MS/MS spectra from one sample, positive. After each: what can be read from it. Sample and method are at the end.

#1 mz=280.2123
  84.0808=843 [C5H10N+]
  86.0604=246 [C4H8NO+]
  88.0393=248 [C3H6NO2+]
  88.0759=290 [C4H10NO+]
  88.1122=752 [C5H14N+]
  100.0760=219 [C5H10NO+]
  101.0599=327 [C5H9O2+]
  102.0917=376 [C5H12NO+]
  110.0968=395 [C7H12N+]
  117.0551=381 [C5H9O3+]
  120.0814=242 [C8H10N+]
  128.1072=1403 [C7H14NO+]
  136.0622=357
  146.0817=308 [C6H12NO3+]
  146.1181=598 [C7H16NO2+]
  149.0237=421
  150.0271=397
  160.0977=210
  160.1341=320 [C8H18NO2+]
  186.1495=428 [C10H20NO2+ loss of C3H10O3]
  204.1597=5132 [C10H22NO3+ loss of C3H8O2]
  234.1135=310
  262.0735=211
  262.1100=519
  262.1469=310
  262.2016=1880 [C13H28NO4+ loss of H2O]
  280.2131=10000 [C13H30NO5+ precursor]
Assignment: Ion C13H30NO5+, likely [M+H]+ of C13H29NO5; structure open. Retention 1.2 min.

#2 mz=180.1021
  97.9915=1539
  101.0598=187 [C5H9O2+ loss of C5H5N]
  107.0491=192 [C7H7O+ loss of C3H7NO]
  114.0913=188 [C6H12NO+ loss of C4H2O]
  116.0021=1669
  120.0807=197 [C8H10N+ loss of C2H4O2]
  121.0650=315 [C8H9O+ loss of C2H5NO]
  121.0887=178
  122.0963=177 [C8H12N+ loss of C2H2O2]
  134.0123=179
  134.0599=162 [C8H8NO+ loss of C2H6O]
  134.0965=1188 [C9H12N+ loss of CH2O2]
  136.0759=195 [C8H10NO+ loss of C2H4O]
  138.0914=127 [C8H12NO+ loss of C2H2O]
  152.0705=266 [C8H10NO2+ loss of C2H4]
  152.1071=322 [C9H14NO+ loss of CO]
  162.0548=310
  162.0916=3181 [C10H12NO+ loss of H2O]
  180.1020=10000 [C10H14NO2+ precursor]
Assignment: Ion C10H14NO2+, likely [M+H]+ of C10H13NO2; structure open. Retention 1.3 min.
Ranked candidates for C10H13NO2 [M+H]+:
- fusaric acid, CCCCc1ccc(C(=O)O)nc1, p=20%
- 3-(5-ethyl-2-pyridinyl)propanoic acid, CCc1ccc(CCC(=O)O)nc1, p=4%
- not listed, p=76%

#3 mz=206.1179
  86.0602=235 [C4H8NO+]
  116.0493=149 [C8H6N+ loss of C4H10O2]
  116.1069=115
  125.0234=338
  132.0807=117 [C9H10N+ loss of C3H6O2]
  134.0600=266 [C8H8NO+ loss of C4H8O]
  144.0442=214 [C9H6NO+ loss of C3H10O]
  146.0603=1030 [C9H8NO+ loss of C3H8O]
  146.0809=291
  146.0954=122
  160.0756=383 [C10H10NO+ loss of C2H6O]
  160.1111=385
  162.0553=2607 [C9H8NO2+ loss of C3H8]
  188.0705=185
  188.1055=253
  206.1176=10000 [C12H16NO2+ precursor]
Assignment: The ion is C12H16NO2+. Retention 1.4 min.

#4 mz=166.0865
  103.0544=426 [C8H7+ loss of CH5NO2]
  120.0809=10000 [C8H10N+ loss of CH2O2]
  138.0551=405 [C7H8NO2+ loss of C2H4]
  166.0863=1694 [C9H12NO2+ precursor]
Assignment: The ion is C9H12NO2+. Class: Carboxylic acids and derivatives. Retention 1.4 min.

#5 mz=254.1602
  77.0600=626 [C3H9O2+]
  84.0810=1294
  87.0443=6396 [C4H7O2+]
  89.0600=1422 [C4H9O2+]
  103.0392=2800 [C4H7O3+]
  103.0755=4849 [C5H11O2+]
  107.0707=546 [C4H11O3+]
  110.0717=1234
  114.0665=1376
  117.0547=7778 [C5H9O3+]
  119.0862=554 [C9H11+]
  131.0706=881 [C6H11O3+]
  136.0758=563
  148.0751=527
  150.0553=901
  159.1172=1497
  163.0968=8325 [C7H15O4+ loss of C3H9NO2]
  164.0170=492
  190.0490=596
  190.0868=595
  191.0918=2693 [C8H15O5+ loss of C2H9NO]
  191.1066=673
  194.0803=2162
  194.1188=757
  208.0603=741
  208.0955=783
  208.1461=603
  209.1028=10000 [C8H17O6+ loss of C2H7N]
  209.1402=703
  219.1387=1116
  222.0756=461
  226.0706=509
  236.0562=539
  236.0931=1246
  236.1295=1392
  237.1329=949 [C10H21O6+ loss of NH3]
Assignment: Ion C10H24NO6+, likely [M+NH4]+ of C10H20O6; structure open. Retention 1.6 min.

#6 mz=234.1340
  88.0759=10000 [C4H10NO+]
  101.0600=1400 [C5H9O2+]
  106.0865=6992 [C4H12NO2+]
  111.0443=940 [C6H7O2+]
  115.0756=873 [C6H11O2+]
  129.0550=617 [C6H9O3+]
  173.0813=2299 [C8H13O4+ loss of C2H7NO]
  198.1129=1278 [C10H16NO3+ loss of 2 H2O]
  216.1237=5444 [C10H18NO4+ loss of H2O]
  234.1329=1876 [C10H20NO5+ precursor]
Assignment: Ion C10H20NO5+, likely [M+H]+ of C10H19NO5; structure open. Retention 1.8 min.
Ranked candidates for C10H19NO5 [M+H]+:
- O=C(O)CCCCC(=O)OCCNCCO (in silico), p=8%
- 6-[bis(2-hydroxyethyl)amino]-6-oxohexanoic acid, O=C(O)CCCCC(=O)N(CCO)CCO (in silico), p=4%
- not listed, p=88%

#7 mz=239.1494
  89.0599=10000 [C4H9O2+]
  133.0862=4250
  177.1127=450 [C8H17O4+ loss of C2H6O2]
Assignment: The ion is C10H23O6+. Class: Organooxygen compounds. Possibly formed in the source. Retention 1.9 min.

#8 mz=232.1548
  85.0287=10000 [C4H5O2+]
  88.0760=640 [C4H10NO+]
  97.0650=576 [C6H9O+]
  106.0865=417 [C4H12NO2+]
  129.0913=847 [C7H13O2+]
  136.0619=516
  173.0812=2001 [C8H13O4+ loss of C3H9N]
  187.0217=746
  232.1542=6699 [C11H22NO4+ precursor]
Assignment: Lipid: CAR 4:0 (C11H21NO4, [M+H]+). Retention 2.0 min.

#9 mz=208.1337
  84.9600=6465
  91.0544=9219 [C7H7+]
  101.0599=416 [C5H9O2+]
  102.9704=1583
  108.0810=1204 [C7H10N+]
  116.0708=1652 [C5H10NO2+ loss of C7H8]
  120.9811=836
  125.9865=729
  143.9972=2639
  190.0862=625
  208.1336=10000 [C12H18NO2+ precursor]
Assignment: The ion is C12H18NO2+. Retention 2.0 min.

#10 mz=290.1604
  84.0811=467 [C5H10N+]
  85.0287=10000 [C4H5O2+]
  99.0441=921 [C5H7O2+]
  101.0599=2985 [C5H9O2+]
  103.0392=558 [C4H7O3+]
  129.0548=4358 [C6H9O3+]
  138.0555=510 [C7H8NO2+]
  144.1025=848 [C7H14NO2+]
  147.0654=453 [C6H11O4+]
  213.0766=725 [C10H13O5+ loss of C3H11NO]
  226.0714=569
  231.0869=5527 [C10H15O6+ loss of C3H9N]
Assignment: [M+H]+ of CAR 6:1;O2, C13H23NO6 (rule-based lipid annotation). Retention 2.0 min.

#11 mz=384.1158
  136.0621=635 [C5H6N5+ protonated adenine]
  162.0777=1078 [C7H8N5+]
  192.0519=505 [C7H6N5O2+]
  206.0676=605 [C8H8N5O2+]
  234.0625=845 [C9H8N5O3+]
  252.0733=10000 [C9H10N5O4+ (*n1cnc2c(NC(CC(=O)O)C(=O)O)ncnc21)]
  384.1147=1096 [C14H18N5O8+ precursor]
Assignment: [M+H]+, C14H17N5O8, O=C(O)CC(Nc1ncnc2c1ncn2C1OC(CO)C(O)C1O)C(=O)O, S-N6-succinyladenosine [level 2] No standard was run, so an isomer is possible. Class: Purine nucleosides. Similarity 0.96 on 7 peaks. Retention 2.0 min.

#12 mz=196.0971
  87.0442=570 [C4H7O2+]
  89.0600=481 [C4H9O2+]
  107.0493=2323 [C7H7O+ loss of C3H7NO2]
  107.0703=491 [C4H11O3+ loss of C6H3N]
  113.9639=1821
  117.0549=10000 [C5H9O3+ loss of C5H5N]
  131.9745=1035
  136.0759=522 [C8H10NO+ loss of C2H4O2]
  178.0862=700 [C10H12NO2+ loss of H2O]
  179.0703=413 [C10H11O3+ loss of NH3]
  179.0914=957
  196.0962=1510 [C10H14NO3+ precursor]
Assignment: The ion is C10H14NO3+. Retention 2.1 min.

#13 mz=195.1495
  79.0545=77 [C6H7+]
  89.0599=1252
  93.0701=184 [C7H9+]
  95.0856=88 [C7H11+]
  107.0857=194 [C8H11+ loss of C3H8N2O]
  121.1013=115 [C9H13+ loss of C2H6N2O]
  123.0919=279 [C7H11N2+ loss of C4H8O]
  124.0995=113
  133.0860=316
  135.0805=167 [C9H11O+ loss of C2H8N2]
  135.1169=229 [C10H15+ loss of CH4N2O]
  137.1075=839 [C8H13N2+ loss of C3H6O]
  138.0664=431
  138.1154=1914
  139.1232=331 [C8H15N2+ loss of C3H4O]
  149.0964=152 [C10H13O+ loss of CH6N2]
  152.1311=840
  153.1390=102 [C9H17N2+ loss of C2H2O]
  165.0890=110
  177.0546=215
  177.1009=99
  178.1227=113 [C11H16NO+ loss of NH3]
  195.1496=10000 [C11H19N2O+ precursor]
Assignment: The ion is C11H19N2O+. Retention 2.1 min.

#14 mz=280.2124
  75.0445=160 [C3H7O2+]
  84.0810=349 [C5H10N+]
  85.1014=388 [C6H13+]
  87.0443=172 [C4H7O2+]
  88.0760=419 [C4H10NO+]
  102.0917=199 [C5H12NO+]
  102.1280=3945 [C6H16N+]
  116.0709=613 [C5H10NO2+]
  117.0742=182
  128.1071=1075 [C7H14NO+]
  132.1023=774 [C6H14NO2+]
  135.0113=166
  136.0760=319 [C8H10NO+]
  137.0795=292
  146.0607=160
  146.1178=902 [C7H16NO2+]
  147.0636=298
  149.0600=242
  150.0272=293
  150.1127=1558 [C6H16NO3+]
  176.0382=399
  180.1233=667 [C7H18NO4+]
  192.0659=193
  204.1598=1324 [C10H22NO3+ loss of C3H8O2]
  235.1094=168
  262.0758=237
  262.1110=363
  262.1451=290
  280.2128=10000 [C13H30NO5+ precursor]
Assignment: Ion formula probably C13H30NO5+. Retention 2.2 min.

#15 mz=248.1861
  88.0760=884 [C4H10NO+]
  98.0966=3428 [C6H12N+]
  114.0917=762 [C6H12NO+]
  116.1072=4922 [C6H14NO+]
  128.0708=1320 [C6H10NO2+]
  132.1022=7485 [C6H14NO2+]
  184.1131=502
  188.1077=328
  230.1180=1190
  230.1750=377 [C12H24NO3+ loss of H2O]
  248.1866=10000 [C12H26NO4+ precursor]
Assignment: The ion is C12H26NO4+. Retention 2.2 min.

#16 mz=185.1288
  98.0602=860 [C5H8NO+ loss of C4H9NO]
  100.0758=654 [C5H10NO+ loss of C4H7NO]
  125.1076=2581 [C7H13N2+ loss of C2H4O2]
  126.0915=10000 [C7H12NO+ loss of C2H5NO]
  143.1181=1411 [C7H15N2O+ loss of C2H2O]
  185.1287=2125 [C9H17N2O2+ precursor]
Assignment: The ion is C9H17N2O2+. Class: Pyrrolidines. Retention 2.2 min.

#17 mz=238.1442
  87.0441=216 [C4H7O2+]
  88.0395=238 [C3H6NO2+]
  91.0544=5112 [C7H7+]
  101.0598=810 [C5H9O2+]
  103.0395=258 [C4H7O3+]
  115.0757=522 [C6H11O2+]
  130.0864=537 [C6H12NO2+]
  146.0814=1074 [C6H12NO3+ loss of C7H8]
  157.0499=212
  178.0723=380
  178.0865=247 [C10H12NO2+ loss of C3H8O]
  192.0653=222
  192.1017=880 [C11H14NO2+ loss of C2H6O]
  193.0970=215
  202.1225=371 [C13H16NO+ loss of 2 H2O]
  206.0805=253
  210.0754=234
  220.0959=682
  220.1320=730
  238.1439=10000 [C13H20NO3+ precursor]
Assignment: Ion C13H20NO3+, likely [M+H]+ of C13H19NO3; structure open. Retention 2.3 min.

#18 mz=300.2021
  87.0443=4224 [C4H7O2+]
  89.0599=1143 [C4H9O2+]
  101.0600=452 [C5H9O2+]
  105.0700=10000 [C8H9+]
  112.0508=983
  122.0965=9722
  131.0704=944 [C6H11O3+]
  133.0860=577
  219.1225=1549 [C10H19O5+ loss of C2H11NO2]
  237.1336=767 [C10H21O6+ loss of C2H9NO]
Assignment: The ion is C12H30NO7+. Class: Organooxygen compounds. Retention 2.3 min.

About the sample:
Source given for the study: environmental samples
Acquired on: Q Exactive
Preparation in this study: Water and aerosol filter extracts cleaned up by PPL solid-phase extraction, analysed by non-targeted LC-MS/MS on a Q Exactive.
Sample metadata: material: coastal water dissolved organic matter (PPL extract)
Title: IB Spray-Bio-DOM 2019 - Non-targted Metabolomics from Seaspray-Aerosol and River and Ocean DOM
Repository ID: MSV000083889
